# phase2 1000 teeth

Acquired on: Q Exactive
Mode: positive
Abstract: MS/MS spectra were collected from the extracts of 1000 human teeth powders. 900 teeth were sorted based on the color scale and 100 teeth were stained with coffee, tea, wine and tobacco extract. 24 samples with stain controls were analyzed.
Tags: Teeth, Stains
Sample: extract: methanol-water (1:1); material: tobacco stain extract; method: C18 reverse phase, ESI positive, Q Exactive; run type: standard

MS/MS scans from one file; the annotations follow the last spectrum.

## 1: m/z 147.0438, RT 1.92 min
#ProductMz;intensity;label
91.0541;273;C7H7+
119.0489;750;C8H7O+
119.0854;34;
123.9644;25;
147.0438;999;precursor
## 2: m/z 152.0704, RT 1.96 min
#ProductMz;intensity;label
79.0543;32;C6H7+
106.0649;163;C7H8N+
123.0437;27;
124.0472;95;
134.0598;714;C8H8NO+
152.0703;999;precursor
## 3: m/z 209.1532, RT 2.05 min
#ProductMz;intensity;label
107.0853;444;C8H11+
112.0754;318;
113.0788;329;
121.1009;421;C9H13+
125.0959;999;C8H13O+
149.0959;810;C10H13O+
151.1115;772;C10H15O+
153.0906;268;C9H13O2+
191.1426;624;C13H19O+
209.1531;866;precursor
## 4: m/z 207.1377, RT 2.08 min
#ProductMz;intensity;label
95.0854;999;C7H11+
107.0853;121;C8H11+
119.0853;149;C9H11+
123.0802;391;C8H11O+
147.1165;102;C11H15+
149.0959;273;C10H13O+
161.1322;136;C12H17+
165.1271;103;C11H17O+
189.1270;129;C13H17O+
207.1374;138;precursor
## 5: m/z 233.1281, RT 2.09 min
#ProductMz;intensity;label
147.0908;9;
177.1020;13;C10H13N2O+
204.0891;279;C11H12N2O2+•
205.0969;147;C11H13N2O2+
218.1048;46;C12H14N2O2+•
233.1281;999;precursor
## 6: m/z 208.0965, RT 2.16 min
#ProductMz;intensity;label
84.9597;63;
120.0806;999;C8H10N+
145.0280;38;
162.0911;104;C10H12NO+
163.0387;50;C9H7O3+
166.0860;229;C9H12NO2+
191.0699;85;C11H11O3+
208.0965;55;precursor
## 7: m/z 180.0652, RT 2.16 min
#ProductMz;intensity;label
79.0543;41;C6H7+
80.0495;71;C5H6N+
106.0649;194;C7H8N+
108.0442;999;C6H6NO+
122.0598;31;
134.0598;423;C8H8NO+
152.0704;667;C8H10NO2+
180.0652;176;precursor
## 8: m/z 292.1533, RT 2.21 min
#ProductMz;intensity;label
131.0684;102;
151.0750;97;C9H11O2+
160.0951;124;
177.0543;375;C10H9O3+
205.0856;830;C12H13O3+
228.0844;121;
233.1168;115;C14H17O3+
246.0936;116;
274.1993;88;
292.1535;999;precursor

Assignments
1 (147.0438): Composition C9H7O2+; not identified further.
2 (152.0704): Composition C8H10NO2+; not identified further. Confidence 1.00.
3 (209.1532): Composition C13H21O2+; not identified further. Possibly formed in the source.
4 (207.1377): Composition C13H19O2+; not identified further.
5 (233.1281): C13H17N2O2+; most likely C13H16N2O2 as [M+H]+. No structure assigned.
6 (208.0965): Composition C11H14NO3+; not identified further. Likely class: Carboxylic acids and derivatives. Confidence 1.00.
7 (180.0652): Composition C9H10NO3+; not identified further. Confidence 1.00.
Possible structures (probability): 2-[2-formyl-5-(hydroxymethyl)pyrrol-1-yl]propanoic acid, CC(C(=O)O)n1c(C=O)ccc1CO as [M+H-H2O]+ (in silico), p=17%; CC1C(=O)OCc2ccc(C=O)n21 as [M+H]+, p=4%; other, p=79%
8 (292.1533): Composition C16H22NO4+; not identified further. Confidence 0.93.
